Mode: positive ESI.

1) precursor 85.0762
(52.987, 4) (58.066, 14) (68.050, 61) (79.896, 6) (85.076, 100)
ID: C4H9N2+; most likely C4H8N2 as [M+H]+. No structure assigned. (p = 0.91). RT 517 s.

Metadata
Organism or sample type: Homo sapiens
Acquired on: Q Exactive
Material: tooth crown (enamel and dentin)
Treatment: hydrogen peroxide bleaching
Method: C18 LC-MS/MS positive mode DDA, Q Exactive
Title: phase 3 300 human teeth samples
Accession: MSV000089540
